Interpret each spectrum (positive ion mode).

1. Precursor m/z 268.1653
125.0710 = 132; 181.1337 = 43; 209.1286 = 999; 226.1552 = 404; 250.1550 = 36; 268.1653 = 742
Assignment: Ion formula C13H22N3O3+; adduct and structure open. Likely class: Carboxylic acids and derivatives. Estimated probability 1.00. Retention time: 1.1 min.
Fragment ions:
- m/z 268.1653 precursor
- m/z 226.1552 C11H20N3O2+ (C2H2O lost)
- m/z 209.1286 C11H17N2O2+ (C2H5NO lost)
- m/z 181.1337 C10H17N2O+ (C3H5NO2 lost)
- m/z 125.0710 C6H9N2O+

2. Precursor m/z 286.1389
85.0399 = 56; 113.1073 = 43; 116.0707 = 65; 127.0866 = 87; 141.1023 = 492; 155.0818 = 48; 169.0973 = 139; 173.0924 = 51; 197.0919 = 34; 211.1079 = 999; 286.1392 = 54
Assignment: Likely formula C12H19N3O5 ([M+H]+, ion C12H20N3O5+). Estimated probability 0.98. Retention time: 1.1 min.
Structure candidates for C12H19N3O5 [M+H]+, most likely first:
- CC(C)CC1NC(=O)C(CC(=O)NCC(=O)O)NC1=O (in silico) (0.20)
- not listed (0.80)
Fragment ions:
- m/z 286.1392 precursor
- m/z 211.1079 C10H15N2O3+ (C2H5NO2 lost)
- m/z 173.0924 C7H13N2O3+
- m/z 169.0973 C8H13N2O2+
- m/z 155.0818 C7H11N2O2+
- m/z 141.1023 C7H13N2O+
- m/z 127.0866 C6H11N2O+
- m/z 116.0707 C5H10NO2+
- m/z 113.1073 C6H13N2+
- m/z 85.0399 C3H5N2O+

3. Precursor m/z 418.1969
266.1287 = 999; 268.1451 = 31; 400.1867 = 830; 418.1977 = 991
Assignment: Best ion formula, uncertain: C21H28N3O6+. Estimated probability 0.51. Retention time: 1.1 min.
Fragment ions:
- m/z 418.1977 precursor
- m/z 400.1867 C21H26N3O5+ (H2O lost)
- m/z 266.1287 C16H16N3O+

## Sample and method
Sample origin: Amycolatopsis
MS platform: Q-Exactive
Study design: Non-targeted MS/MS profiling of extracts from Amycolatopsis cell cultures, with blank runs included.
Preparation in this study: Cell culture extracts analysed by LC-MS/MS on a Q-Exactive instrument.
Method: Q-Exactive LC-MS/MS
Material: cell culture extract
Study: Amycolatopsis Extracts
Accession: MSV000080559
